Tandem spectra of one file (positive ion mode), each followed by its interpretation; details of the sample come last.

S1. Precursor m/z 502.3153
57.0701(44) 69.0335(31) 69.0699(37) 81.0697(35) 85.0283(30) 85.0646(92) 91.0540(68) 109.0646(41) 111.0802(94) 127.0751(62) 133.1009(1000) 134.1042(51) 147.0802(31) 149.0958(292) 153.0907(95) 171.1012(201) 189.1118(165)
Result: C29H40O6, [M+NH4]+: CCCc1ccc(C2OC(C(O)CO)C3OC(c4ccc(CCC)cc4)OC(CCC)C3O2)cc1 or an isomer (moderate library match). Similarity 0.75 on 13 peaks. Eluted at 7.6 min.
Peaks:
- m/z 85.0646 C5H9O+
- m/z 91.0540 C7H7+
- m/z 109.0646 C7H9O+
- m/z 133.1009 C10H13+
- m/z 147.0802 C10H11O+
- m/z 149.0958 C10H13O+
- m/z 153.0907 C9H13O2+
- m/z 171.1012 C9H15O3+
- m/z 189.1118 C9H17O4+

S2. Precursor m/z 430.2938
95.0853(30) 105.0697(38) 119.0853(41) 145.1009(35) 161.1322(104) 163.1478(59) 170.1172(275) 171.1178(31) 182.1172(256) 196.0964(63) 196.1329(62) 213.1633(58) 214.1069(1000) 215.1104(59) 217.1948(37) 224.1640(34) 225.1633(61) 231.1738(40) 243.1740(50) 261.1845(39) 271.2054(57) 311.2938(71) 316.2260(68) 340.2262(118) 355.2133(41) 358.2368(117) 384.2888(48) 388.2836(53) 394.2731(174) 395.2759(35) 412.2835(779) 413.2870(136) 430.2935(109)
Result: [M+H]+ of C26H39NO4; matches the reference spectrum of CC1CC(C)CC2C=CC(C3(C)OC3C)C(C(=O)c3c(O)c(C(C)CC)n(C)c3O)C12. Eluted at 7.6 min.
Peaks:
- m/z 95.0853 C7H11+
- m/z 105.0697 C8H9+
- m/z 119.0853 C9H11+
- m/z 145.1009 C11H13+
- m/z 161.1322 C12H17+
- m/z 163.1478 C12H19+
- m/z 170.1172 C9H16NO2+ from *c1c(O)c(C(C)CC)n(C)c1O
- m/z 182.1172 C10H16NO2+
- m/z 196.0964 C10H14NO3+ from *C(=O)c1c(O)c(C(C)CC)n(C)c1O
- m/z 196.1329 C11H18NO2+
- m/z 213.1633 C16H21+
- m/z 214.1069 C10H16NO4+
- m/z 217.1948 C16H25+
- m/z 224.1640 C13H22NO2+
- m/z 225.1633 C17H21+
- m/z 231.1738 C16H23O+
- m/z 243.1740 C17H23O+
- m/z 261.1845 C17H25O2+ from *C(=O)C1C2C(C)CC(C)CC2C=CC1C1(C)OC1C
- m/z 316.2260 C20H30NO2+
- m/z 340.2262 C22H30NO2+ (loss of C4H10O2)
- m/z 358.2368 C22H32NO3+ from *C1C=CC2CC(C)CC(C)C2C1C(=O)c1c(O)c(C(C)CC)n(C)c1O
- m/z 384.2888 C25H38NO2+ (loss of CH2O2)
- m/z 388.2836 C24H38NO3+ (loss of C2H2O)
- m/z 394.2731 C26H36NO2+ (loss of 2 H2O)
- m/z 412.2835 C26H38NO3+ (loss of H2O)
- m/z 430.2935 C26H40NO4+ precursor

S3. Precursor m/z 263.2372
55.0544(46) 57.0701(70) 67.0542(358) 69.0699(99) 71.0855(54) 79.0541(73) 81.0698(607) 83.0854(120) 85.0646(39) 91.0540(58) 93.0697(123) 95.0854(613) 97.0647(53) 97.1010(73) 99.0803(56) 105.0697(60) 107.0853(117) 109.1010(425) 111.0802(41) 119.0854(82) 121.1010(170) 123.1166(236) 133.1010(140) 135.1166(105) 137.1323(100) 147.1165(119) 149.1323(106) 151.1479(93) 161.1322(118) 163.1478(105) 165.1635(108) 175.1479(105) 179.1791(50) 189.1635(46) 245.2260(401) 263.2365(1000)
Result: The ion is C18H31O+. Likely class: Fatty Acyls. May be an in-source fragment. Eluted at 7.6 min.
Peaks:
- m/z 55.0544 C4H7+
- m/z 57.0701 C4H9+
- m/z 67.0542 C5H7+
- m/z 69.0699 C5H9+
- m/z 71.0855 C5H11+
- m/z 79.0541 C6H7+
- m/z 81.0698 C6H9+
- m/z 83.0854 C6H11+
- m/z 85.0646 C5H9O+
- m/z 91.0540 C7H7+
- m/z 93.0697 C7H9+
- m/z 95.0854 C7H11+
- m/z 97.0647 C6H9O+
- m/z 97.1010 C7H13+
- m/z 99.0803 C6H11O+
- m/z 105.0697 C8H9+
- m/z 107.0853 C8H11+
- m/z 109.1010 C8H13+
- m/z 111.0802 C7H11O+
- m/z 119.0854 C9H11+
- m/z 121.1010 C9H13+
- m/z 123.1166 C9H15+
- m/z 133.1010 C10H13+
- m/z 135.1166 C10H15+
- m/z 137.1323 C10H17+
- m/z 147.1165 C11H15+
- m/z 149.1323 C11H17+
- m/z 151.1479 C11H19+
- m/z 161.1322 C12H17+
- m/z 163.1478 C12H19+
- m/z 165.1635 C12H21+ (loss of C6H10O)
- m/z 175.1479 C13H19+ (loss of C5H12O)
- m/z 179.1791 C13H23+ (loss of C5H8O)
- m/z 189.1635 C14H21+ (loss of C4H10O)
- m/z 245.2260 C18H29+ (loss of H2O)
- m/z 263.2365 C18H31O+ precursor

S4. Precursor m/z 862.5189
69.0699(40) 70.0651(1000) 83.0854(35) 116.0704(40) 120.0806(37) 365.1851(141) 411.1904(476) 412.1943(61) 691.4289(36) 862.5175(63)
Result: Unassigned. Eluted at 7.7 min.

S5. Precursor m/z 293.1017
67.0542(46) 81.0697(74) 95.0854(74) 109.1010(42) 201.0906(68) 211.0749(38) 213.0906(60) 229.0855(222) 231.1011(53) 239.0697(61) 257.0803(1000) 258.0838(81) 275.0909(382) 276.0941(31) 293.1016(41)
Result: Tentative: Altenuene (C15H16O6, [M+H]+), COc1cc(O)c2c(c1)C1=CC(O)C(O)CC1(C)OC2=O, or a close isomer. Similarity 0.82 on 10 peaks. Eluted at 7.7 min.
Peaks:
- m/z 213.0906 C14H13O2+ (loss of CH4O4)
- m/z 229.0855 C14H13O3+ (loss of CH2O2 + H2O)
- m/z 231.1011 C14H15O3+ (loss of CH2O3)
- m/z 239.0697 C15H11O3+ (loss of 3 H2O)
- m/z 257.0803 C15H13O4+ (loss of 2 H2O)
- m/z 275.0909 C15H15O5+ (loss of H2O)
- m/z 293.1016 C15H17O6+ precursor

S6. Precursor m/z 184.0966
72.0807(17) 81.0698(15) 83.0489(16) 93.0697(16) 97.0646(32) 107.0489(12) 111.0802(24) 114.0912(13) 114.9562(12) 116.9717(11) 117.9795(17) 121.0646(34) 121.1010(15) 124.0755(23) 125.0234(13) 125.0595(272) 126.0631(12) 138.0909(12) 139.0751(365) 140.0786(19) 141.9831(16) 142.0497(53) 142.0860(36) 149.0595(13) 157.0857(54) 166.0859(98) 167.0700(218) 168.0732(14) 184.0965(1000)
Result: C9H14NO3+; most likely C9H13NO3 as [M+H]+. No structure assigned. Eluted at 7.7 min.
Possible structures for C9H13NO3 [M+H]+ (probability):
- 0.15 3-Aipta, CC(=O)C1=C(O)C(C(C)C)NC1=O
- 0.85 other
Peaks:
- m/z 72.0807 C4H10N+
- m/z 81.0698 C6H9+
- m/z 83.0489 C5H7O+
- m/z 93.0697 C7H9+ (loss of C2H5NO3)
- m/z 97.0646 C6H9O+ (loss of C3H5NO2)
- m/z 111.0802 C7H11O+ (loss of C2H3NO2)
- m/z 121.0646 C8H9O+ (loss of CH5NO2)
- m/z 124.0755 C7H10NO+ (loss of C2H4O2)
- m/z 125.0595 C7H9O2+ (loss of C2H5NO)
- m/z 139.0751 C8H11O2+ (loss of CH3NO)
- m/z 142.0497 C6H8NO3+ (loss of C3H6)
- m/z 142.0860 C7H12NO2+ (loss of C2H2O)
- m/z 157.0857 C8H13O3+ (loss of HCN)
- m/z 166.0859 C9H12NO2+ (loss of H2O)
- m/z 167.0700 C9H11O3+ (loss of NH3)
- m/z 184.0965 C9H14NO3+ precursor

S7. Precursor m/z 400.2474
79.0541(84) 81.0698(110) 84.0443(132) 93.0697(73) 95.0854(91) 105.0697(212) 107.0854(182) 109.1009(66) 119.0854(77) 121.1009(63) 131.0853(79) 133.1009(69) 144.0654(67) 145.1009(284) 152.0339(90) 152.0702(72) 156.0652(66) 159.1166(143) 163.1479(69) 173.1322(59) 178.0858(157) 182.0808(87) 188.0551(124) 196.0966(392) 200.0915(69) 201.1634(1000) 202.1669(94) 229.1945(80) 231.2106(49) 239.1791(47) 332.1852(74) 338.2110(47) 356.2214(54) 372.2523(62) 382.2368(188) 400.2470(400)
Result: C24H33NO4, [M+H]+: Altersetin or an isomer (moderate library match). CC=CC=CC1C=CC2CC(C)CCC2C1(C)C(O)=C1C(=O)C(C(C)O)N=C1O Could also be CC=CC=CC1C=CC2CC(C)CCC2C1(C)C(=O)c1c(O)[nH]c(C(C)O)c1O. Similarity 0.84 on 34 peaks. Eluted at 7.7 min.
Peaks:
- m/z 79.0541 C6H7+
- m/z 81.0698 C6H9+
- m/z 84.0443 C4H6NO+
- m/z 93.0697 C7H9+
- m/z 95.0854 C7H11+
- m/z 105.0697 C8H9+
- m/z 107.0854 C8H11+
- m/z 109.1009 C8H13+
- m/z 119.0854 C9H11+
- m/z 121.1009 C9H13+
- m/z 131.0853 C10H11+
- m/z 133.1009 C10H13+
- m/z 145.1009 C11H13+
- m/z 152.0339 C7H6NO3+
- m/z 152.0702 C8H10NO2+
- m/z 156.0652 C7H10NO3+
- m/z 159.1166 C12H15+
- m/z 163.1479 C12H19+
- m/z 173.1322 C13H17+
- m/z 178.0858 C10H12NO2+
- m/z 182.0808 C9H12NO3+
- m/z 196.0966 C10H14NO3+
- m/z 201.1634 C15H21+
- m/z 332.1852 C19H26NO4+ (loss of C5H8)
- m/z 338.2110 C22H28NO2+ (loss of C2H6O2)
- m/z 382.2368 C24H32NO3+ (loss of H2O)
- m/z 400.2470 C24H34NO4+ precursor

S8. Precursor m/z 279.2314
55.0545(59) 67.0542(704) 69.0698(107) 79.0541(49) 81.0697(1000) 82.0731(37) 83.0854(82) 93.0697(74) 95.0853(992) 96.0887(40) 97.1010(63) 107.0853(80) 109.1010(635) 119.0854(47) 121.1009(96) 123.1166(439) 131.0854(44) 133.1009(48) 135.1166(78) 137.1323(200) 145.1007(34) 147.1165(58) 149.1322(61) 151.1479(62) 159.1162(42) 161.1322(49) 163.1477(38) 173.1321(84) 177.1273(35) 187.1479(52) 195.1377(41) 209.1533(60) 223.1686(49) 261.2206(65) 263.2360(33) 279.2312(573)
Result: The ion is C18H31O2+. Likely class: Fatty Acyls. Eluted at 7.7 min.
Peaks:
- m/z 55.0545 C4H7+
- m/z 67.0542 C5H7+
- m/z 69.0698 C5H9+
- m/z 79.0541 C6H7+
- m/z 81.0697 C6H9+
- m/z 83.0854 C6H11+
- m/z 93.0697 C7H9+
- m/z 95.0853 C7H11+
- m/z 97.1010 C7H13+
- m/z 107.0853 C8H11+
- m/z 109.1010 C8H13+
- m/z 119.0854 C9H11+
- m/z 121.1009 C9H13+
- m/z 123.1166 C9H15+
- m/z 131.0854 C10H11+
- m/z 133.1009 C10H13+
- m/z 135.1166 C10H15+
- m/z 137.1323 C10H17+
- m/z 147.1165 C11H15+
- m/z 149.1322 C11H17+
- m/z 151.1479 C11H19+
- m/z 161.1322 C12H17+
- m/z 195.1377 C12H19O2+ (loss of C6H12)
- m/z 209.1533 C13H21O2+ (loss of C5H10)
- m/z 223.1686 C14H23O2+ (loss of C4H8)
- m/z 261.2206 C18H29O+ (loss of H2O)
- m/z 279.2312 C18H31O2+ precursor

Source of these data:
Organism or sample type: Alternaria
Instrument: Q Exactive
Material: fungal culture extract
Time: 3 weeks
Method: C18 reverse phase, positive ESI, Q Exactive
Extract: ethyl acetate
Dataset: Chemical and Genetic Fungal Diversity
